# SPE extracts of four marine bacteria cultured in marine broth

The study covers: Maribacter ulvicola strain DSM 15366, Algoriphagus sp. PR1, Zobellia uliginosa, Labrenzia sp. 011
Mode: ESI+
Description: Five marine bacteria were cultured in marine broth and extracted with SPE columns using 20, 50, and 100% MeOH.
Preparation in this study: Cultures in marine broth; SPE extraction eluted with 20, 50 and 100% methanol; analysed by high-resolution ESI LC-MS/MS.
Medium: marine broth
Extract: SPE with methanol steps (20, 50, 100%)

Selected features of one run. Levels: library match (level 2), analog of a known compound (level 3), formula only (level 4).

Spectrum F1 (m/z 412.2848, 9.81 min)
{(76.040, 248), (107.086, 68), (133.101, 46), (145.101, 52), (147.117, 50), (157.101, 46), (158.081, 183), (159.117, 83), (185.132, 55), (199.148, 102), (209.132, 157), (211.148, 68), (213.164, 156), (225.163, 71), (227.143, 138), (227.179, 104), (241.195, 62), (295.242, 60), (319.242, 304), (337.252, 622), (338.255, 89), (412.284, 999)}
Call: Ion formula C26H38NO3+; adduct and structure open. May be an in-source fragment.
Peak formulas, by exact mass: 412.284 C26H38NO3+ precursor; 337.252 C24H33O+ loss of C2H5NO2; 319.242 C24H31+ loss of C2H7NO3; 295.242 C22H31+; 241.195 C18H25+; 227.179 C17H23+; 227.143 C16H19O+; 225.163 C17H21+; 213.164 C16H21+; 211.148 C16H19+; 209.132 C16H17+; 199.148 C15H19+; 185.132 C14H17+; 159.117 C12H15+; 158.081 C7H12NO3+; 157.101 C12H13+; 147.117 C11H15+; 145.101 C11H13+; 133.101 C10H13+; 107.086 C8H11+; 76.040 C2H6NO2+

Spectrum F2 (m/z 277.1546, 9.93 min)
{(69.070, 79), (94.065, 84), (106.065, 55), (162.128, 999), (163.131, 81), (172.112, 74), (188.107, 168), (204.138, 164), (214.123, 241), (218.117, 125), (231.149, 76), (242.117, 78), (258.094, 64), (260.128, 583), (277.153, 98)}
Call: Ion C15H21N2O3+, likely [M+H]+ of C15H20N2O3; structure open.
Peak formulas, by exact mass: 277.153 C15H21N2O3+ precursor; 260.128 C15H18NO3+ loss of NH3; 242.117 C15H16NO2+ loss of H2O + NH3; 231.149 C14H19N2O+ loss of CH2O2; 218.117 C13H16NO2+ loss of C2H5NO; 214.123 C14H16NO+ loss of CH5NO2; 204.138 C13H18NO+ loss of C2H3NO2; 188.107 C12H14NO+ loss of C3H7NO2; 172.112 C12H14N+; 162.128 C11H16N+; 106.065 C7H8N+; 94.065 C6H8N+; 69.070 C5H9+

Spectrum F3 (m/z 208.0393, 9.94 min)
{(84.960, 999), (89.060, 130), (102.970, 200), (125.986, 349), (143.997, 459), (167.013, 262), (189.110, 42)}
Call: Unknown.

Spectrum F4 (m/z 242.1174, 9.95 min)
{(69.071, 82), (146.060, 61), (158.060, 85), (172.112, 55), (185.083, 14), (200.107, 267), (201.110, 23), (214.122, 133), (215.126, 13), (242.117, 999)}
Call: Ion formula C15H16NO2+; adduct and structure open.
Peak formulas, by exact mass: 242.117 C15H16NO2+ precursor; 214.122 C14H16NO+ loss of CO; 200.107 C13H14NO+ loss of C2H2O; 172.112 C12H14N+ loss of C3H2O2; 158.060 C10H8NO+ loss of C5H8O; 146.060 C9H8NO+ loss of C6H8O; 69.071 C5H9+

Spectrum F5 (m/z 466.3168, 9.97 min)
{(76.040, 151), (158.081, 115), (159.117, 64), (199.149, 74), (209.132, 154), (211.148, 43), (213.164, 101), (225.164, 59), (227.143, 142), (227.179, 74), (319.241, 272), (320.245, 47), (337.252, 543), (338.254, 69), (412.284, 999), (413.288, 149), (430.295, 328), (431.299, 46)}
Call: Level 2: glycocholic acid | C26H43NO6 | [M+H]+ | CC(CCC(=O)NCC(=O)O)C1CCC2C3C(O)CC4CC(O)CCC4(C)C3CC(O)C12C. (Lipids and lipid-like molecules / Steroids and steroid derivatives).
Peak formulas, by exact mass: 430.295 C26H40NO4+ loss of 2 H2O; 412.284 C26H38NO3+ loss of 3 H2O; 337.252 C24H33O+; 319.241 C24H31+; 227.179 C17H23+; 227.143 C16H19O+; 225.164 C17H21+; 213.164 C16H21+; 211.148 C16H19+; 209.132 C16H17+; 199.149 C15H19+; 159.117 C12H15+; 158.081 C7H12NO3+ from *C(C)CCC(=O)NCC(=O)O; 76.040 C2H6NO2+

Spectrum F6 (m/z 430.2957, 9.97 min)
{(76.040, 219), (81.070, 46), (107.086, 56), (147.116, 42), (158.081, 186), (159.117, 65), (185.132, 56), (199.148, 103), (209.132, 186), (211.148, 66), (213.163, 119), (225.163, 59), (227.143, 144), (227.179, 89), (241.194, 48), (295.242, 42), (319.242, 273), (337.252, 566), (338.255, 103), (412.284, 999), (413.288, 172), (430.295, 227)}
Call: Ion formula C26H40NO4+; adduct and structure open. Likely class: Steroids and steroid derivatives.
Peak formulas, by exact mass: 430.295 C26H40NO4+ precursor; 412.284 C26H38NO3+ loss of H2O; 337.252 C24H33O+ loss of C2H7NO3; 319.242 C24H31+; 295.242 C22H31+; 241.194 C18H25+; 227.179 C17H23+; 227.143 C16H19O+; 225.163 C17H21+; 213.163 C16H21+; 211.148 C16H19+; 209.132 C16H17+; 199.148 C15H19+; 185.132 C14H17+; 159.117 C12H15+; 158.081 C7H12NO3+; 147.116 C11H15+; 107.086 C8H11+; 81.070 C6H9+; 76.040 C2H6NO2+

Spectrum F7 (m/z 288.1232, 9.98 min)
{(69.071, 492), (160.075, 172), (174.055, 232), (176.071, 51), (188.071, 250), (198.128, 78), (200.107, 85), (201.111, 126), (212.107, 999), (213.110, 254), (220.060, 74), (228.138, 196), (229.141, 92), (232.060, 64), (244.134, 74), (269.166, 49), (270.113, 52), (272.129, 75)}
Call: Ion C16H18NO4+, likely [M+H]+ of C16H17NO4; structure open.
Peak formulas, by exact mass: 270.113 C16H16NO3+ loss of H2O; 244.134 C15H18NO2+ loss of CO2; 232.060 C12H10NO4+ loss of C4H8; 220.060 C11H10NO4+ loss of C5H8; 212.107 C14H14NO+ loss of C2H4O3; 200.107 C13H14NO+ loss of C3H4O3; 198.128 C14H16N+ loss of C2H2O4; 188.071 C11H10NO2+; 176.071 C10H10NO2+; 174.055 C10H8NO2+; 160.075 C10H10NO+; 69.071 C5H9+

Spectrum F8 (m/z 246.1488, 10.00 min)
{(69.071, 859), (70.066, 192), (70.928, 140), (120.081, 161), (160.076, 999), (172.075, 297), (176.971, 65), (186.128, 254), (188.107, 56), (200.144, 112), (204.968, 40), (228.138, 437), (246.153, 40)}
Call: Ion C15H20NO2+, likely [M+H]+ of C15H19NO2; structure open.
Peak formulas, by exact mass: 228.138 C15H18NO+ loss of H2O; 200.144 C14H18N+ loss of CH2O2; 188.107 C12H14NO+ loss of C3H6O; 186.128 C13H16N+ loss of C2H4O2; 172.075 C11H10NO+ loss of C4H10O; 160.076 C10H10NO+ loss of C5H10O; 120.081 C8H10N+; 70.066 C4H8N+; 69.071 C5H9+

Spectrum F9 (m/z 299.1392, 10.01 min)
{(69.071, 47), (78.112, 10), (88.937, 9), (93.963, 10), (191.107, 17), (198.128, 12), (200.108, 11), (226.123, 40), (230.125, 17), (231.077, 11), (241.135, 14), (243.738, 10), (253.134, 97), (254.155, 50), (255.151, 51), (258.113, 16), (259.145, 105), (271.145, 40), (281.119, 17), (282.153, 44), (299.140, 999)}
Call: Ion C17H19N2O3+, likely [M+H]+ of C17H18N2O3; structure open.
Peak formulas, by exact mass: 299.140 C17H19N2O3+ precursor; 271.145 C16H19N2O2+ loss of CO; 258.113 C15H16NO3+ loss of C2H3N; 255.151 C16H19N2O+ loss of CO2; 253.134 C16H17N2O+ loss of CH2O2; 241.135 C15H17N2O+ loss of C2H2O2; 231.077 C12H11N2O3+ loss of C5H8; 226.123 C15H16NO+ loss of C2H3NO2; 200.108 C13H14NO+ loss of C4H5NO2; 198.128 C14H16N+; 191.107 C12H15O2+; 69.071 C5H9+

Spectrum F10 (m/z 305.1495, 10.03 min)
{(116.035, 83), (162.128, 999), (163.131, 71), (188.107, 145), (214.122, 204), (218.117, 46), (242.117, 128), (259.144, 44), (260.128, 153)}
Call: Ion C16H21N2O4+, likely [M+H]+ of C16H20N2O4; structure open.
Peak formulas, by exact mass: 260.128 C15H18NO3+ loss of CH3NO; 259.144 C15H19N2O2+ loss of CH2O2; 242.117 C15H16NO2+ loss of CH5NO2; 218.117 C13H16NO2+ loss of C3H5NO2; 214.122 C14H16NO+ loss of C2H5NO3; 188.107 C12H14NO+; 162.128 C11H16N+; 116.035 C4H6NO3+

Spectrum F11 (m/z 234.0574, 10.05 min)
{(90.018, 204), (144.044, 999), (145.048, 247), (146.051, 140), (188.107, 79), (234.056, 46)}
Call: Unassigned.

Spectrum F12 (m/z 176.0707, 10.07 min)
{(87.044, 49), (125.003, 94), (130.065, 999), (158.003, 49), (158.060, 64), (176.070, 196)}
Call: Ion C10H10NO2+, likely [M+H]+ of C10H9NO2; structure open. Likely class: Indoles and derivatives.
Peak formulas, by exact mass: 176.070 C10H10NO2+ precursor; 158.060 C10H8NO+ loss of H2O; 130.065 C9H8N+ loss of CH2O2; 87.044 C4H7O2+ loss of C6H3N
Possible structures for C10H9NO2 [M+H]+ (probability): Indole-3-acetic acid, O=C(O)Cc1c[nH]c2ccccc12 (24%); something else (76%)

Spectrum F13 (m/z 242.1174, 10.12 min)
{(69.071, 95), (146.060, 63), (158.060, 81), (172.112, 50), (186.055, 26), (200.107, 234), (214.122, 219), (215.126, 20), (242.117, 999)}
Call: Ion formula C15H16NO2+; adduct and structure open.
Peak formulas, by exact mass: 242.117 C15H16NO2+ precursor; 214.122 C14H16NO+ loss of CO; 200.107 C13H14NO+ loss of C2H2O; 186.055 C11H8NO2+ loss of C4H8; 172.112 C12H14N+ loss of C3H2O2; 158.060 C10H8NO+ loss of C5H8O; 146.060 C9H8NO+ loss of C6H8O; 69.071 C5H9+

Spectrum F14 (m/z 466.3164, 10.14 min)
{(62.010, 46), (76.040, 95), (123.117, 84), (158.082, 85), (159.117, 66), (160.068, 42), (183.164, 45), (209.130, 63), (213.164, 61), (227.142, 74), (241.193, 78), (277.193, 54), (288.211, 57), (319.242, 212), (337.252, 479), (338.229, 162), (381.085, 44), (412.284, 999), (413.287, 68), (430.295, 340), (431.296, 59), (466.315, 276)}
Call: Level 2: glycocholic acid | C26H43NO6 | [M+H]+ | C1CC2(C)C(CC1O)CC(O)C1C2CC(O)C2(C)C(C(C)CCC(=O)NCC(=O)O)CCC12. Compound class: Lipids and lipid-like molecules > Steroids and steroid derivatives.
Peak formulas, by exact mass: 466.315 C26H44NO6+ precursor; 430.295 C26H40NO4+ loss of 2 H2O; 412.284 C26H38NO3+ loss of 3 H2O; 337.252 C24H33O+; 319.242 C24H31+; 227.142 C16H19O+; 213.164 C16H21+; 159.117 C12H15+; 158.082 C7H12NO3+ from *C(C)CCC(=O)NCC(=O)O; 76.040 C2H6NO2+

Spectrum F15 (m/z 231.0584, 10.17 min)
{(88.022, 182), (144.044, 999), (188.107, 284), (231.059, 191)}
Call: Ion C12H11N2OS+, likely [M+H]+ of C12H10N2OS; structure open.
Peak formulas, by exact mass: 231.059 C12H11N2OS+ precursor; 144.044 C9H6NO+ loss of C3H5NS; 88.022 C3H6NS+
Possible structures for C12H10N2OS [M+H]+ (probability): 3-(4,5-dihydro-1,3-thiazole-2-carbonyl)-1H-indole, O=C(C1=NCCS1)c1c[nH]c2ccccc12 (44%); something else (56%)

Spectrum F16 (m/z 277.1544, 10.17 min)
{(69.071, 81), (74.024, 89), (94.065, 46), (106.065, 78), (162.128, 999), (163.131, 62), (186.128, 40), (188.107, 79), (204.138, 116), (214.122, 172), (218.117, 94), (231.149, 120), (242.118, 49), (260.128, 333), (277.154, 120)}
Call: Ion C15H21N2O3+, likely [M+H]+ of C15H20N2O3; structure open.
Peak formulas, by exact mass: 277.154 C15H21N2O3+ precursor; 260.128 C15H18NO3+ loss of NH3; 242.118 C15H16NO2+ loss of H2O + NH3; 231.149 C14H19N2O+ loss of CH2O2; 218.117 C13H16NO2+ loss of C2H5NO; 214.122 C14H16NO+ loss of CH5NO2; 204.138 C13H18NO+ loss of C2H3NO2; 188.107 C12H14NO+ loss of C3H7NO2; 186.128 C13H16N+ loss of C2H5NO3; 162.128 C11H16N+; 106.065 C7H8N+; 94.065 C6H8N+; 74.024 C2H4NO2+; 69.071 C5H9+

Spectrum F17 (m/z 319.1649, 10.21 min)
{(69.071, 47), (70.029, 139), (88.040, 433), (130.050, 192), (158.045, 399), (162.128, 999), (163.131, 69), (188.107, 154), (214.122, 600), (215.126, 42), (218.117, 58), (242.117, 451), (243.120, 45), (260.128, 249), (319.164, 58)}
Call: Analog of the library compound (CC(=O)NC(CC(=O)c1ccccc1N)C(=O)O); mass difference +68.0626, +C5H8. So [M+H]+ of C17H22N2O4.
Peak formulas, by exact mass: 319.164 C17H23N2O4+ precursor; 260.128 C15H18NO3+ loss of C2H5NO; 242.117 C15H16NO2+ loss of C2H7NO2; 218.117 C13H16NO2+; 214.122 C14H16NO+; 188.107 C12H14NO+; 162.128 C11H16N+; 158.045 C6H8NO4+; 130.050 C5H8NO3+; 88.040 C3H6NO2+; 70.029 C3H4NO+; 69.071 C5H9+

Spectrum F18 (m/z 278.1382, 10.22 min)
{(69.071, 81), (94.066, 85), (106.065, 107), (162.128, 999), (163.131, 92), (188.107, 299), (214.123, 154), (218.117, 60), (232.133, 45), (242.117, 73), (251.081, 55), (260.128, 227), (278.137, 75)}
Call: Ion C15H20NO4+, likely [M+H]+ of C15H19NO4; structure open.
Peak formulas, by exact mass: 278.137 C15H20NO4+ precursor; 260.128 C15H18NO3+ loss of H2O; 242.117 C15H16NO2+ loss of 2 H2O; 232.133 C14H18NO2+ loss of CH2O2; 218.117 C13H16NO2+ loss of C2H4O2; 214.123 C14H16NO+ loss of CH2O2 + H2O; 188.107 C12H14NO+ loss of C3H6O3; 162.128 C11H16N+; 106.065 C7H8N+; 94.066 C6H8N+; 69.071 C5H9+

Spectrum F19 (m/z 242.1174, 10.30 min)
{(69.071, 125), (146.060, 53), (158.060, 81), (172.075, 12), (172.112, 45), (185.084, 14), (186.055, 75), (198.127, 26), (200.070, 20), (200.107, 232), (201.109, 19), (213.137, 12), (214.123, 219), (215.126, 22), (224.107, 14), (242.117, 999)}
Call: Ion formula C15H16NO2+; adduct and structure open.
Peak formulas, by exact mass: 242.117 C15H16NO2+ precursor; 224.107 C15H14NO+ loss of H2O; 214.123 C14H16NO+ loss of CO; 200.107 C13H14NO+ loss of C2H2O; 200.070 C12H10NO2+ loss of C3H6; 198.127 C14H16N+ loss of CO2; 186.055 C11H8NO2+ loss of C4H8; 172.112 C12H14N+ loss of C3H2O2; 172.075 C11H10NO+ loss of C4H6O; 158.060 C10H8NO+ loss of C5H8O; 146.060 C9H8NO+ loss of C6H8O; 69.071 C5H9+

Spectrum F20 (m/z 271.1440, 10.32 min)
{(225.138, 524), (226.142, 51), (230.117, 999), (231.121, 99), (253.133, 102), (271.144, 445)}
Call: Ion formula C16H19N2O2+; adduct and structure open.
Peak formulas, by exact mass: 271.144 C16H19N2O2+ precursor; 253.133 C16H17N2O+ loss of H2O; 230.117 C14H16NO2+ loss of C2H3N; 225.138 C15H17N2+ loss of CH2O2

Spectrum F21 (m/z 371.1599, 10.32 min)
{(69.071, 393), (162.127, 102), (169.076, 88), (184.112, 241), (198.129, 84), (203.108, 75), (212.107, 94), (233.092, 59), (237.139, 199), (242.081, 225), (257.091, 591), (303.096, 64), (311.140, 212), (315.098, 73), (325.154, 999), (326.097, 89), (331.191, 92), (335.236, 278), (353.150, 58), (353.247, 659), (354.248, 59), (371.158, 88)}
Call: Ion C20H23N2O5+, likely [M+H]+ of C20H22N2O5; structure open.
Peak formulas, by exact mass: 371.158 C20H23N2O5+ precursor; 353.150 C20H21N2O4+ loss of H2O; 325.154 C19H21N2O3+ loss of CH2O2; 315.098 C16H15N2O5+ loss of C4H8; 311.140 C18H19N2O3+ loss of C2H4O2; 303.096 C15H15N2O5+ loss of C5H8; 257.091 C14H13N2O3+; 242.081 C14H12NO3+; 237.139 C16H17N2+; 233.092 C12H13N2O3+; 212.107 C14H14NO+; 203.108 C13H15O2+; 198.129 C14H16N+; 184.112 C13H14N+; 169.076 C11H9N2+; 162.127 C11H16N+; 69.071 C5H9+

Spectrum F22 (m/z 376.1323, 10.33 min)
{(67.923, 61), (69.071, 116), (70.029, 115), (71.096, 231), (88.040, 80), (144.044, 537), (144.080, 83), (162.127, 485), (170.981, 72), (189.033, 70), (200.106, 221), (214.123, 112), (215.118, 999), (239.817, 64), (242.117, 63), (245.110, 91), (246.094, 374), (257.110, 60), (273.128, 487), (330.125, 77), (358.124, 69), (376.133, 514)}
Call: Tentative composition C18H22N3O4S+.
Peak formulas, by exact mass: 376.133 C18H22N3O4S+ precursor; 330.125 C17H20N3O2S+ loss of CH2O2; 257.110 C15H17N2S+; 246.094 C14H16NOS+; 245.110 C14H17N2S+; 215.118 C13H15N2O+; 214.123 C14H16NO+; 200.106 C13H14NO+; 162.127 C11H16N+; 144.080 C10H10N+; 144.044 C9H6NO+; 88.040 C3H6NO2+; 70.029 C3H4NO+; 69.071 C5H9+

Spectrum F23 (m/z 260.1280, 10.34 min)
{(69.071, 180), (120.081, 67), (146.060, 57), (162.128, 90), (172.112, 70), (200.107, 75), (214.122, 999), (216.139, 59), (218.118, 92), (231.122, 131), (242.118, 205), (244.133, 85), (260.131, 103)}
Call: Ion formula C15H18NO3+; adduct and structure open.
Peak formulas, by exact mass: 260.131 C15H18NO3+ precursor; 242.118 C15H16NO2+ loss of H2O; 218.118 C13H16NO2+ loss of C2H2O; 216.139 C14H18NO+ loss of CO2; 214.122 C14H16NO+ loss of CH2O2; 200.107 C13H14NO+ loss of C2H4O2; 172.112 C12H14N+ loss of C3H4O3; 162.128 C11H16N+ loss of C4H2O3; 146.060 C9H8NO+; 120.081 C8H10N+; 69.071 C5H9+

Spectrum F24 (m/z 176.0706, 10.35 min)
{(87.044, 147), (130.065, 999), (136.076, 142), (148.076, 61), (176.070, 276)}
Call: Ion C10H10NO2+, likely [M+H]+ of C10H9NO2; structure open. Likely class: Indoles and derivatives.
Peak formulas, by exact mass: 176.070 C10H10NO2+ precursor; 148.076 C9H10NO+ loss of CO; 130.065 C9H8N+ loss of CH2O2; 87.044 C4H7O2+ loss of C6H3N

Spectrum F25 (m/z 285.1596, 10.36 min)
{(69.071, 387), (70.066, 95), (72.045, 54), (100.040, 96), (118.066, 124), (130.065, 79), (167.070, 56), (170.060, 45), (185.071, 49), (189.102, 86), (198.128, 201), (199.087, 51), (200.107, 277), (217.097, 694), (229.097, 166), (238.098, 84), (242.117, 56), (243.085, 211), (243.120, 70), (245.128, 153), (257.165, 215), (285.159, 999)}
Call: Ion C17H21N2O2+, likely [M+H]+ of C17H20N2O2; structure open.
Peak formulas, by exact mass: 285.159 C17H21N2O2+ precursor; 257.165 C16H21N2O+ loss of CO; 245.128 C14H17N2O2+ loss of C3H4; 242.117 C15H16NO2+ loss of C2H5N; 238.098 C16H14O2+•; 229.097 C13H13N2O2+ loss of C4H8; 217.097 C12H13N2O2+ loss of C5H8; 200.107 C13H14NO+ loss of C4H7NO; 199.087 C12H11N2O+ loss of C5H10O; 198.128 C14H16N+ loss of C3H5NO2; 189.102 C11H13N2O+ loss of C6H8O; 185.071 C11H9N2O+; 170.060 C11H8NO+; 130.065 C9H8N+; 118.066 C8H8N+; 100.040 C4H6NO2+; 72.045 C3H6NO+; 70.066 C4H8N+; 69.071 C5H9+
